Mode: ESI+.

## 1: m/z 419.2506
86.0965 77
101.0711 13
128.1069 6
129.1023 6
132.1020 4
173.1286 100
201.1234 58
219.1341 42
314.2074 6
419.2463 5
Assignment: C18H35N4O7+; most likely C18H34N4O7 as [M+H]+. No structure assigned. Likely class: Polypeptides. Confidence 0.96. RT 2.6 min.
Peaks:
  86.0965 C5H12N+
  101.0711 C4H9N2O+
  128.1069 C7H14NO+
  129.1023 C6H13N2O+
  132.1020 C6H14NO2+
  173.1286 C8H17N2O2+
  201.1234 C9H17N2O3+
  219.1341 C9H19N2O4+
  314.2074 C15H28N3O4+
  419.2463 precursor

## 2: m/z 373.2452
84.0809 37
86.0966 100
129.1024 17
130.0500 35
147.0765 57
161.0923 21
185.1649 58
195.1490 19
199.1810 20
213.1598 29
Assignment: C17H33N4O5+; most likely C17H32N4O5 as [M+H]+. No structure assigned. Confidence 0.97. RT 2.7 min.
Peaks:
  84.0809 C5H10N+
  86.0966 C5H12N+
  129.1024 C6H13N2O+
  130.0500 C5H8NO3+
  147.0765 C5H11N2O3+
  161.0923 C6H13N2O3+
  185.1649 C10H21N2O+
  195.1490 C11H19N2O+
  199.1810 C11H23N2O+
  213.1598 C11H21N2O2+

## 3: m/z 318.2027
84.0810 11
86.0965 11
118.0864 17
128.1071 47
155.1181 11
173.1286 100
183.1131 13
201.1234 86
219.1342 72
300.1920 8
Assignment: C14H28N3O5+; most likely C14H27N3O5 as [M+H]+. No structure assigned. Confidence 1.00. RT 2.7 min.
Peaks:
  84.0810 C5H10N+
  86.0965 C5H12N+
  118.0864 C5H12NO2+
  128.1071 C7H14NO+
  155.1181 C8H15N2O+
  173.1286 C8H17N2O2+
  183.1131 C9H15N2O2+
  201.1234 C9H17N2O3+
  219.1342 C9H19N2O4+ (C5H9NO lost)
  300.1920 C14H26N3O4+ (H2O lost)
Candidates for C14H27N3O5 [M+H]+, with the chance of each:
  Val-Thr-Val, CC(C)C(N)C(=O)NC(C(=O)NC(C(=O)O)C(C)C)C(C)O 0.24
  not listed 0.76

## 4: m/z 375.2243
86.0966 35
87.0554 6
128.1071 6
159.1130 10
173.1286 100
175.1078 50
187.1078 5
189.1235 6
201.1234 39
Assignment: C16H31N4O6+; most likely C16H30N4O6 as [M+H]+. No structure assigned. Confidence 0.95. RT 2.8 min.
Peaks:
  86.0966 C5H12N+
  87.0554 C3H7N2O+
  128.1071 C7H14NO+
  159.1130 C7H15N2O2+
  173.1286 C8H17N2O2+
  175.1078 C7H15N2O3+
  187.1078 C8H15N2O3+
  189.1235 C8H17N2O3+
  201.1234 C9H17N2O3+
Candidates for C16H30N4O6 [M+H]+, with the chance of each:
  CCC(C)C(NC(=O)C(N)CO)C(=O)NC(C(=O)NCC(=O)O)C(C)C (in silico) 0.07
  CC(C)CC(NC(=O)C(N)CO)C(=O)NC(C(=O)NCC(=O)O)C(C)C (in silico) 0.05
  not listed 0.88

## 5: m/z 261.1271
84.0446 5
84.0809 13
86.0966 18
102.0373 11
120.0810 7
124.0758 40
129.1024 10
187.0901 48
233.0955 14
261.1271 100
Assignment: Ion formula probably C11H21N2O3S+. Confidence 0.89. RT 2.8 min.
Peaks:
  84.0446 C4H6NO+
  84.0809 C5H10N+
  86.0966 C5H12N+
  102.0373 C4H8NS+
  120.0810 C8H10N+
  124.0758 C7H10NO+
  129.1024 C6H13N2O+
  187.0901 C8H15N2OS+ (C3H6O2 lost)
  233.0955 C9H17N2O3S+ (C2H4 lost)
  261.1271 precursor

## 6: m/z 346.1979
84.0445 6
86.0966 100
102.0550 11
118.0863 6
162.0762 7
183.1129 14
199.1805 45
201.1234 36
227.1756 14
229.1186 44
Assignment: C15H28N3O6+; most likely C15H27N3O6 as [M+H]+. No structure assigned. Confidence 0.99. RT 2.8 min.
Peaks:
  84.0445 C4H6NO+
  86.0966 C5H12N+
  102.0550 C4H8NO2+
  118.0863 C5H12NO2+
  162.0762 C6H12NO4+
  183.1129 C9H15N2O2+
  199.1805 C11H23N2O+
  201.1234 C9H17N2O3+
  227.1756 C12H23N2O2+
  229.1186 C10H17N2O4+
Candidates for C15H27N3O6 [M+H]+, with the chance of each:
  Leu-Asp-Val, CC(C)CC(N)C(=O)NC(CC(=O)O)C(=O)NC(C(=O)O)C(C)C 0.16
  Ile-Asp-Val, CCC(C)C(N)C(=O)NC(CC(=O)O)C(=O)NC(C(=O)O)C(C)C 0.06
  Glu-Val-Val, CC(C)C(NC(=O)C(NC(=O)C(N)CCC(=O)O)C(C)C)C(=O)O 0.05
  Asp-Leu-Val, CC(C)CC(NC(=O)C(N)CC(=O)O)C(=O)NC(C(=O)O)C(C)C 0.04
  not listed 0.69

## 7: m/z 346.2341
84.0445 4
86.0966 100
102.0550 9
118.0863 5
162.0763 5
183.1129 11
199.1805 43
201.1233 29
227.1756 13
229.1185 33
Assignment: C16H32N3O5+; most likely C16H31N3O5 as [M+H]+. No structure assigned. Confidence 0.95. RT 2.7 min.
Peaks:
  84.0445 C4H6NO+
  86.0966 C5H12N+
  102.0550 C4H8NO2+
  118.0863 C5H12NO2+
  162.0763 C6H12NO4+
  183.1129 C9H15N2O2+
  199.1805 C11H23N2O+
  201.1233 C9H17N2O3+
  227.1756 C12H23N2O2+
  229.1185 C10H17N2O4+

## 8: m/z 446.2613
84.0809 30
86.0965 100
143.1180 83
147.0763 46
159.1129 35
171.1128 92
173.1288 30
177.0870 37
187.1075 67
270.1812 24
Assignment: C19H36N5O7+; most likely C19H35N5O7 as [M+H]+. No structure assigned. Confidence 0.96. RT 2.6 min.
Peaks:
  84.0809 C5H10N+
  86.0965 C5H12N+
  143.1180 C7H15N2O+
  147.0763 C5H11N2O3+
  159.1129 C7H15N2O2+
  171.1128 C8H15N2O2+
  173.1288 C8H17N2O2+
  177.0870 C6H13N2O4+
  187.1075 C8H15N2O3+
  270.1812 C13H24N3O3+

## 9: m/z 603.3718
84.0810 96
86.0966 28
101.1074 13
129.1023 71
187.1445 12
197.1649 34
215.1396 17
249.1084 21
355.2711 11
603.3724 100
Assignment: C27H51N6O9+; most likely C27H50N6O9 as [M+H]+. No structure assigned. Confidence 1.00. RT 2.7 min.
Peaks:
  84.0810 C5H10N+
  86.0966 C5H12N+
  101.1074 C5H13N2+
  129.1023 C6H13N2O+
  187.1445 C9H19N2O2+
  197.1649 C11H21N2O+
  215.1396 C10H19N2O3+
  249.1084 C9H17N2O6+
  355.2711 C18H35N4O3+
  603.3724 precursor

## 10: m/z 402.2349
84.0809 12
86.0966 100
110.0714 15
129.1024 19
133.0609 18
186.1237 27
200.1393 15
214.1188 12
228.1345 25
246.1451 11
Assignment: C17H32N5O6+; most likely C17H31N5O6 as [M+H]+. No structure assigned. Confidence 0.99. RT 2.8 min.
Peaks:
  84.0809 C5H10N+
  86.0966 C5H12N+
  110.0714 C5H8N3+
  129.1024 C6H13N2O+
  133.0609 C4H9N2O3+
  186.1237 C8H16N3O2+
  200.1393 C9H18N3O2+
  214.1188 C9H16N3O3+
  228.1345 C10H18N3O3+
  246.1451 C10H20N3O4+

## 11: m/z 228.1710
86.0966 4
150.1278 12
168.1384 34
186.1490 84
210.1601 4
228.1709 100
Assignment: Ion formula probably C11H22N3O2+. Confidence 0.80. RT 2.7 min.
Peaks:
  86.0966 C5H12N+
  150.1278 C10H16N+ (CH6N2O2 lost)
  168.1384 C10H18NO+ (CH4N2O lost)
  186.1490 C10H20NO2+ (CH2N2 lost)
  210.1601 C11H20N3O+ (H2O lost)
  228.1709 precursor

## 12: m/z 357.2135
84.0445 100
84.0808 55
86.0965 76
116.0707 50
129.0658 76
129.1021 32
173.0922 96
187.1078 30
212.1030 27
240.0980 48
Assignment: C16H29N4O5+; most likely C16H28N4O5 as [M+H]+. No structure assigned. Confidence 0.97. RT 2.6 min.
Peaks:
  84.0445 C4H6NO+
  84.0808 C5H10N+
  86.0965 C5H12N+
  116.0707 C5H10NO2+
  129.0658 C5H9N2O2+
  129.1021 C6H13N2O+
  173.0922 C7H13N2O3+
  187.1078 C8H15N2O3+
  212.1030 C9H14N3O3+
  240.0980 C10H14N3O4+

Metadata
Study organism: Coral
Acquired on: Q Exactive
Dataset: Coral Organelles
Keywords: Coral, non-targted metabolomics
